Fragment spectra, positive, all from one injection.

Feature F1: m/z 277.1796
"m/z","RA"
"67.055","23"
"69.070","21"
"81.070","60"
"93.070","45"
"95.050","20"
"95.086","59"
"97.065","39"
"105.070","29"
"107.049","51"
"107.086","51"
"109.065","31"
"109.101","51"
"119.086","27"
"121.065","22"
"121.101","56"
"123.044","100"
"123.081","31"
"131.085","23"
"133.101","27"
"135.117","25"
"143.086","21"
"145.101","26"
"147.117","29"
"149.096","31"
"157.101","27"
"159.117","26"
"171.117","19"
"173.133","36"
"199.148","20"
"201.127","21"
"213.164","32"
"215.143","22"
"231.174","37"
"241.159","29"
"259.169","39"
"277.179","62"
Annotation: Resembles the [M+H-2H2O]+ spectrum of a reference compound (CC1CCC2(CO)C(C(=O)O)=CCCC2C1(C)CCC(CO)CCO, m/z 319.2268); the precursor differs by -C3H6. (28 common, 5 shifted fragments) Ion formula C17H25O3+. Treat the relationship as a lead only. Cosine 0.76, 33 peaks. Elutes at 5.3 min.
Annotated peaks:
- m/z 277.179 precursor
- m/z 259.169 C17H23O2+ (H2O lost)
- m/z 241.159 C17H21O+ (2 H2O lost)
- m/z 231.174 C16H23O+ (CH2O2 lost)
- m/z 213.164 C16H21+ (CH2O2 + H2O lost)
- m/z 199.148 C15H19+ (C2H6O3 lost)
- m/z 143.086 C11H11+
- m/z 119.086 C9H11+
- m/z 109.101 C8H13+
- m/z 107.086 C8H11+
- m/z 105.070 C8H9+
- m/z 97.065 C6H9O+
- m/z 95.086 C7H11+
- m/z 93.070 C7H9+
- m/z 81.070 C6H9+
- m/z 69.070 C5H9+
- m/z 67.055 C5H7+

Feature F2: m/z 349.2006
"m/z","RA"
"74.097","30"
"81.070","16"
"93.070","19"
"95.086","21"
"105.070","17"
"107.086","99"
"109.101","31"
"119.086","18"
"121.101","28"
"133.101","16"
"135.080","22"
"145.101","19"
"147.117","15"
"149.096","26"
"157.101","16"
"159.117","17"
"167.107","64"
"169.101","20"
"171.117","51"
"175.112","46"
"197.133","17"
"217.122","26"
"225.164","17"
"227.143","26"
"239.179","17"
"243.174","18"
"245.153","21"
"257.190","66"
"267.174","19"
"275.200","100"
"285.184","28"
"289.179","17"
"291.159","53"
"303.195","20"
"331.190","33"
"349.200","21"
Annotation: Ion formula C20H29O5+; adduct and structure open. Confidence 1.00. Elutes at 5.3 min.
Annotated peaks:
- m/z 349.200 precursor
- m/z 303.195 C19H27O3+ (CH2O2 lost)
- m/z 291.159 C17H23O4+ (C3H6O lost)
- m/z 285.184 C19H25O2+ (CH2O2 + H2O lost)
- m/z 275.200 C18H27O2+ (C2H2O3 lost)
- m/z 267.174 C19H23O+ (CH6O4 lost)
- m/z 257.190 C18H25O+ (C2H4O4 lost)
- m/z 245.153 C16H21O2+
- m/z 243.174 C17H23O+
- m/z 239.179 C18H23+
- m/z 227.143 C16H19O+
- m/z 225.164 C17H21+
- m/z 217.122 C14H17O2+
- m/z 197.133 C15H17+
- m/z 175.112 C12H15O+
- m/z 169.101 C13H13+
- m/z 167.107 C10H15O2+
- m/z 135.080 C9H11O+
- m/z 119.086 C9H11+
- m/z 109.101 C8H13+
- m/z 107.086 C8H11+
- m/z 105.070 C8H9+
- m/z 95.086 C7H11+
- m/z 93.070 C7H9+
- m/z 81.070 C6H9+

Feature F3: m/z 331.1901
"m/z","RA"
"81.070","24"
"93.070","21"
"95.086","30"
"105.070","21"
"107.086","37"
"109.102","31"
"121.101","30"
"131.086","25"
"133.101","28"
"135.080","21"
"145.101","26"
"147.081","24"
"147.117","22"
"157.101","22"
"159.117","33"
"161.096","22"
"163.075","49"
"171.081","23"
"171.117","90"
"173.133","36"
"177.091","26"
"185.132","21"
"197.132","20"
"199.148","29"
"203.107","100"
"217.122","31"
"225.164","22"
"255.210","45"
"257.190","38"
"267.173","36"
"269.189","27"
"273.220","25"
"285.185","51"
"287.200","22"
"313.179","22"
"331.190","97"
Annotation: Ion formula C20H27O4+; adduct and structure open. Confidence 0.99. Elutes at 5.3 min.
Annotated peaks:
- m/z 331.190 precursor
- m/z 287.200 C19H27O2+ (CO2 lost)
- m/z 285.185 C19H25O2+ (CH2O2 lost)
- m/z 257.190 C18H25O+ (C2H2O3 lost)
- m/z 225.164 C17H21+
- m/z 217.122 C14H17O2+
- m/z 203.107 C13H15O2+
- m/z 199.148 C15H19+
- m/z 197.132 C15H17+
- m/z 185.132 C14H17+
- m/z 177.091 C11H13O2+
- m/z 171.081 C12H11O+
- m/z 163.075 C10H11O2+
- m/z 161.096 C11H13O+
- m/z 135.080 C9H11O+
- m/z 109.102 C8H13+
- m/z 107.086 C8H11+
- m/z 105.070 C8H9+
- m/z 95.086 C7H11+
- m/z 93.070 C7H9+
- m/z 81.070 C6H9+

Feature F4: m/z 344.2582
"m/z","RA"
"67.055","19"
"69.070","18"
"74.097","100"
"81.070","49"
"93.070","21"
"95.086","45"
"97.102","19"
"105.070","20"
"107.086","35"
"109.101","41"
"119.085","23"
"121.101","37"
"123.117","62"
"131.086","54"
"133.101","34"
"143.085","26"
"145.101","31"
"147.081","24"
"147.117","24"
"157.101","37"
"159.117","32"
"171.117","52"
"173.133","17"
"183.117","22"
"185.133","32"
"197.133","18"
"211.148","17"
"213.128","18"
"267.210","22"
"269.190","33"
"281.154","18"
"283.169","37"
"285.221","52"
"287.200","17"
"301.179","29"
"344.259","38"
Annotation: Ion formula C22H34NO2+; adduct and structure open. Confidence 0.98. Elutes at 5.3 min.
Annotated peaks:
- m/z 344.259 precursor
- m/z 287.200 C19H27O2+ (C3H7N lost)
- m/z 285.221 C20H29O+ (C2H5NO lost)
- m/z 269.190 C19H25O+ (C3H9NO lost)
- m/z 267.210 C20H27+ (C2H7NO2 lost)
- m/z 213.128 C15H17O+
- m/z 211.148 C16H19+
- m/z 197.133 C15H17+
- m/z 185.133 C14H17+
- m/z 183.117 C14H15+
- m/z 143.085 C11H11+
- m/z 119.085 C9H11+
- m/z 109.101 C8H13+
- m/z 107.086 C8H11+
- m/z 105.070 C8H9+
- m/z 97.102 C7H13+
- m/z 95.086 C7H11+
- m/z 93.070 C7H9+
- m/z 81.070 C6H9+
- m/z 74.097 C4H12N+
- m/z 69.070 C5H9+
- m/z 67.055 C5H7+

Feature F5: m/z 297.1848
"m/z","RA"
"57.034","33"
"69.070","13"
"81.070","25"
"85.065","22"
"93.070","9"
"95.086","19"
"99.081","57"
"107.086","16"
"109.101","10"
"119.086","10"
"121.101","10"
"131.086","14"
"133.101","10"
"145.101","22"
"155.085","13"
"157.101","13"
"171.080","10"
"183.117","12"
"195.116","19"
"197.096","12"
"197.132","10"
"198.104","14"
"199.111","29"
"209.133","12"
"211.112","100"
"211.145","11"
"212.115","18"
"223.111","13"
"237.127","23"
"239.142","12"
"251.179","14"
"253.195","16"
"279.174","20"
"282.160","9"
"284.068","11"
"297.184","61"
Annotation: Ion formula C20H25O2+; adduct and structure open. Confidence 1.00. Elutes at 5.3 min.
Annotated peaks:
- m/z 297.184 precursor
- m/z 279.174 C20H23O+ (H2O lost)
- m/z 253.195 C19H25+ (CO2 lost)
- m/z 223.111 C16H15O+ (C4H10O lost)
- m/z 211.112 C15H15O+ (C5H10O lost)
- m/z 209.133 C16H17+ (C4H8O2 lost)
- m/z 199.111 C14H15O+ (C6H10O lost)
- m/z 198.104 C14H14O+•
- m/z 197.132 C15H17+
- m/z 197.096 C14H13O+
- m/z 195.116 C15H15+
- m/z 183.117 C14H15+
- m/z 155.085 C12H11+
- m/z 119.086 C9H11+
- m/z 109.101 C8H13+
- m/z 107.086 C8H11+
- m/z 99.081 C6H11O+
- m/z 95.086 C7H11+
- m/z 93.070 C7H9+
- m/z 85.065 C5H9O+
- m/z 81.070 C6H9+
- m/z 69.070 C5H9+
- m/z 57.034 C3H5O+

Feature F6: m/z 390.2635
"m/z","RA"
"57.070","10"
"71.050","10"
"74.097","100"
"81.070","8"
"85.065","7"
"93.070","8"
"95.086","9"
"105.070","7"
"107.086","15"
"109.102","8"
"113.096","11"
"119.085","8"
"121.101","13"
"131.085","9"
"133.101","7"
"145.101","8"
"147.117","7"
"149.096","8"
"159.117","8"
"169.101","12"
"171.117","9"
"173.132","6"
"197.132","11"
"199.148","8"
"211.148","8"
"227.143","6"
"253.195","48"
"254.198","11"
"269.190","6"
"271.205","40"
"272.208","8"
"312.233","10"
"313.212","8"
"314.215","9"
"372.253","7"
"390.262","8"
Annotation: Ion formula C23H36NO4+; adduct and structure open. Confidence 1.00. Elutes at 5.3 min.
Annotated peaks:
- m/z 390.262 precursor
- m/z 372.253 C23H34NO3+ (H2O lost)
- m/z 312.233 C21H30NO+ (C2H6O3 lost)
- m/z 271.205 C19H27O+
- m/z 269.190 C19H25O+
- m/z 253.195 C19H25+
- m/z 227.143 C16H19O+
- m/z 211.148 C16H19+
- m/z 199.148 C15H19+
- m/z 197.132 C15H17+
- m/z 169.101 C13H13+
- m/z 119.085 C9H11+
- m/z 113.096 C7H13O+
- m/z 109.102 C8H13+
- m/z 107.086 C8H11+
- m/z 105.070 C8H9+
- m/z 95.086 C7H11+
- m/z 93.070 C7H9+
- m/z 85.065 C5H9O+
- m/z 81.070 C6H9+
- m/z 74.097 C4H12N+
- m/z 71.050 C4H7O+
- m/z 57.070 C4H9+

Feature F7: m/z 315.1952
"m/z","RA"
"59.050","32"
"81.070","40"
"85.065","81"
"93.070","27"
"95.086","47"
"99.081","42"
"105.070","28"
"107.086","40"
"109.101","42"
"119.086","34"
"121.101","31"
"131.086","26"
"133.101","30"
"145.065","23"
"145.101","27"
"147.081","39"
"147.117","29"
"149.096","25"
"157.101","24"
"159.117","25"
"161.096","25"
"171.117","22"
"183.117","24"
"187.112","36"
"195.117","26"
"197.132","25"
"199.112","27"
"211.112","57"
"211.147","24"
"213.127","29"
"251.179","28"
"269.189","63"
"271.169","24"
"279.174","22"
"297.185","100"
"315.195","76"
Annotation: Ion formula C20H27O3+; adduct and structure open. Confidence 1.00. Elutes at 5.3 min.
Annotated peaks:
- m/z 315.195 precursor
- m/z 297.185 C20H25O2+ (H2O lost)
- m/z 279.174 C20H23O+ (2 H2O lost)
- m/z 271.169 C18H23O2+ (C2H4O lost)
- m/z 251.179 C19H23+ (CH2O2 + H2O lost)
- m/z 213.127 C15H17O+
- m/z 211.112 C15H15O+
- m/z 199.112 C14H15O+
- m/z 197.132 C15H17+
- m/z 195.117 C15H15+
- m/z 187.112 C13H15O+
- m/z 183.117 C14H15+
- m/z 161.096 C11H13O+
- m/z 145.065 C10H9O+
- m/z 119.086 C9H11+
- m/z 109.101 C8H13+
- m/z 107.086 C8H11+
- m/z 105.070 C8H9+
- m/z 99.081 C6H11O+
- m/z 95.086 C7H11+
- m/z 93.070 C7H9+
- m/z 85.065 C5H9O+
- m/z 81.070 C6H9+
- m/z 59.050 C3H7O+
Structure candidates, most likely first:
- 7% CC(C)(O)c1ccc2c(c1)C(O)CC1C(C)(C(=O)O)CCCC21C as [M+H-H2O]+
- 6% Kahweol, CC12C=Cc3occc3C1CCC13CC(CCC12)C(O)(CO)C3 as [M+H]+
- 3% C=C(CO)c1ccc2c(c1)CCC1C(C)(C(=O)O)CCCC21C as [M+H]+
- 84% something else

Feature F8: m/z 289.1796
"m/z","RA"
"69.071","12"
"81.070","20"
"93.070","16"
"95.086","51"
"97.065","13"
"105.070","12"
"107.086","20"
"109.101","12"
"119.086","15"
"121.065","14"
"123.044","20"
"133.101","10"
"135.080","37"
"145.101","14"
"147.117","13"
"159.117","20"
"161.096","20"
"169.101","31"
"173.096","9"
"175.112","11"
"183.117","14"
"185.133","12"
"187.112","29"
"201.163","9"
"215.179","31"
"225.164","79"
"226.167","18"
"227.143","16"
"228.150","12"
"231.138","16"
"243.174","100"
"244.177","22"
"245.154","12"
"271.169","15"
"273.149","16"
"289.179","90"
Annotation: Level 3: related to the [M+H-H2O]+ ion of 7-hydroxy-1,4a-dimethyl-9-oxo-7-propan-2-yl-2,3,4,4b,5,6,10,10a-octahydrophenanthrene-1-carboxylic acid, CC(C)C1(O)C=C2C(=O)CC3C(C)(C(=O)O)CCCC3(C)C2CC1, with -C2H4 (-28.0313 Da). (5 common, 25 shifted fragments) That gives C18H25O3+. The formula is firmer than the structure. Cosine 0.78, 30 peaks. Possibly an in-source product of F2. Elutes at 5.3 min.
Annotated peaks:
- m/z 289.179 precursor
- m/z 271.169 C18H23O2+ (H2O lost)
- m/z 243.174 C17H23O+ (CH2O2 lost)
- m/z 225.164 C17H21+ (CH2O2 + H2O lost)
- m/z 215.179 C16H23+ (C2H2O3 lost)
- m/z 201.163 C15H21+ (C3H4O3 lost)
- m/z 187.112 C13H15O+
- m/z 185.133 C14H17+
- m/z 183.117 C14H15+
- m/z 175.112 C12H15O+
- m/z 173.096 C12H13O+
- m/z 169.101 C13H13+
- m/z 161.096 C11H13O+
- m/z 135.080 C9H11O+
- m/z 121.065 C8H9O+
- m/z 119.086 C9H11+
- m/z 109.101 C8H13+
- m/z 107.086 C8H11+
- m/z 105.070 C8H9+
- m/z 97.065 C6H9O+
- m/z 95.086 C7H11+
- m/z 93.070 C7H9+
- m/z 81.070 C6H9+

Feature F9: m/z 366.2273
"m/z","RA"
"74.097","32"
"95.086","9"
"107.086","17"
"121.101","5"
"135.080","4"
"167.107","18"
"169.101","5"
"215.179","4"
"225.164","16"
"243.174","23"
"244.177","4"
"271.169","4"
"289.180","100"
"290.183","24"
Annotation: Ion formula C20H32NO5+; adduct and structure open. Confidence 1.00. Elutes at 5.3 min.
Annotated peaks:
- m/z 289.180 C18H25O3+ (C2H7NO2 lost)
- m/z 271.169 C18H23O2+ (C2H9NO3 lost)
- m/z 243.174 C17H23O+
- m/z 225.164 C17H21+
- m/z 215.179 C16H23+
- m/z 169.101 C13H13+
- m/z 167.107 C10H15O2+
- m/z 135.080 C9H11O+
- m/z 107.086 C8H11+
- m/z 95.086 C7H11+

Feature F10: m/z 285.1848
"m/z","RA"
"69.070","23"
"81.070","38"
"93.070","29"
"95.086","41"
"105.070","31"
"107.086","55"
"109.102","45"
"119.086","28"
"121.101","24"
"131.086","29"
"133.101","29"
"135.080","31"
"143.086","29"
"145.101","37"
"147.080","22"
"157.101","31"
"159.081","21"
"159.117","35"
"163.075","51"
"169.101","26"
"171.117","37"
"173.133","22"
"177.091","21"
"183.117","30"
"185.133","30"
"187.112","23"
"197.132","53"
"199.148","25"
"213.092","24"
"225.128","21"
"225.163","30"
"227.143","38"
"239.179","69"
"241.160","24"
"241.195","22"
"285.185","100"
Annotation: Ion formula C19H25O2+; adduct and structure open. Confidence 1.00. Elutes at 5.4 min.
Annotated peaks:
- m/z 285.185 precursor
- m/z 241.195 C18H25+ (CO2 lost)
- m/z 241.160 C17H21O+ (C2H4O lost)
- m/z 239.179 C18H23+ (CH2O2 lost)
- m/z 227.143 C16H19O+ (C3H6O lost)
- m/z 225.163 C17H21+ (C2H4O2 lost)
- m/z 225.128 C16H17O+ (C3H8O lost)
- m/z 213.092 C14H13O2+ (C5H12 lost)
- m/z 199.148 C15H19+ (C4H6O2 lost)
- m/z 197.132 C15H17+ (C4H8O2 lost)
- m/z 187.112 C13H15O+ (C6H10O lost)
- m/z 185.133 C14H17+
- m/z 183.117 C14H15+
- m/z 177.091 C11H13O2+
- m/z 169.101 C13H13+
- m/z 163.075 C10H11O2+
- m/z 159.081 C11H11O+
- m/z 143.086 C11H11+
- m/z 135.080 C9H11O+
- m/z 119.086 C9H11+
- m/z 109.102 C8H13+
- m/z 107.086 C8H11+
- m/z 105.070 C8H9+
- m/z 95.086 C7H11+
- m/z 93.070 C7H9+
- m/z 81.070 C6H9+
- m/z 69.070 C5H9+

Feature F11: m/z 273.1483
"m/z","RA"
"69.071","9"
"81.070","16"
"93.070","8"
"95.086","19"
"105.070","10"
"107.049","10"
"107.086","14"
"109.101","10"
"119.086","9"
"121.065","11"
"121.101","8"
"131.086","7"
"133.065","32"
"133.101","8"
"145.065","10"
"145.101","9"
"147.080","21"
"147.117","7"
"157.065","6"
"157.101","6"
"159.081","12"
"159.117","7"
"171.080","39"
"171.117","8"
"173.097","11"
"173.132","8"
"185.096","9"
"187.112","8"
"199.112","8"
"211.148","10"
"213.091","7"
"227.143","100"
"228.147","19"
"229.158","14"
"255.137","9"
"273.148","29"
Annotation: Ion formula C17H21O3+; adduct and structure open. Confidence 1.00. Co-elutes with F8, which gives this ion as a fragment: possibly formed in the source. Elutes at 5.3 min.
Annotated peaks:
- m/z 273.148 precursor
- m/z 255.137 C17H19O2+ (H2O lost)
- m/z 229.158 C16H21O+ (CO2 lost)
- m/z 227.143 C16H19O+ (CH2O2 lost)
- m/z 213.091 C14H13O2+ (C3H8O lost)
- m/z 211.148 C16H19+ (CH2O3 lost)
- m/z 199.112 C14H15O+ (C3H6O2 lost)
- m/z 187.112 C13H15O+ (C4H6O2 lost)
- m/z 185.096 C13H13O+ (C4H8O2 lost)
- m/z 173.097 C12H13O+
- m/z 171.080 C12H11O+
- m/z 159.081 C11H11O+
- m/z 157.065 C11H9O+
- m/z 145.065 C10H9O+
- m/z 133.065 C9H9O+
- m/z 121.065 C8H9O+
- m/z 119.086 C9H11+
- m/z 109.101 C8H13+
- m/z 107.086 C8H11+
- m/z 107.049 C7H7O+
- m/z 105.070 C8H9+
- m/z 95.086 C7H11+
- m/z 93.070 C7H9+
- m/z 81.070 C6H9+
- m/z 69.071 C5H9+

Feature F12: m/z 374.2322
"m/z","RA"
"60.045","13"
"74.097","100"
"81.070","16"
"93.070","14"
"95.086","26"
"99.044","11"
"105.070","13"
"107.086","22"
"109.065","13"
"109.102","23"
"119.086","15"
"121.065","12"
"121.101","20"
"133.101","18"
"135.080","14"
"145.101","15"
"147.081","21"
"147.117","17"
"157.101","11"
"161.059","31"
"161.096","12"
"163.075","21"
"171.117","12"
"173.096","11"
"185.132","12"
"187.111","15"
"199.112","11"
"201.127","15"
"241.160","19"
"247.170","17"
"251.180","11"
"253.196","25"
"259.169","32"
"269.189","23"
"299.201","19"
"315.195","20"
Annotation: Ion formula C22H32NO4+; adduct and structure open. Confidence 0.94. Elutes at 5.3 min.
Annotated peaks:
- m/z 299.201 C20H27O2+ (C2H5NO2 lost)
- m/z 269.189 C19H25O+
- m/z 259.169 C17H23O2+
- m/z 253.196 C19H25+
- m/z 251.180 C19H23+
- m/z 247.170 C16H23O2+
- m/z 241.160 C17H21O+
- m/z 201.127 C14H17O+
- m/z 199.112 C14H15O+
- m/z 187.111 C13H15O+
- m/z 185.132 C14H17+
- m/z 173.096 C12H13O+
- m/z 163.075 C10H11O2+
- m/z 161.096 C11H13O+
- m/z 161.059 C10H9O2+
- m/z 135.080 C9H11O+
- m/z 121.065 C8H9O+
- m/z 119.086 C9H11+
- m/z 109.102 C8H13+
- m/z 109.065 C7H9O+
- m/z 107.086 C8H11+
- m/z 105.070 C8H9+
- m/z 99.044 C5H7O2+
- m/z 95.086 C7H11+
- m/z 93.070 C7H9+
- m/z 81.070 C6H9+
- m/z 74.097 C4H12N+
- m/z 60.045 C2H6NO+

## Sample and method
Source given for the study: environmental samples
MS platform: Q Exactive HF
Preparation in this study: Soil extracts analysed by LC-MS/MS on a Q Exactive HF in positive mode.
Material: forest soil
Method: positive mode LC-MS/MS, Q Exactive HF
Setting: forest
Project: Tuebingen Forest Soil Meta-Metabolome
MassIVE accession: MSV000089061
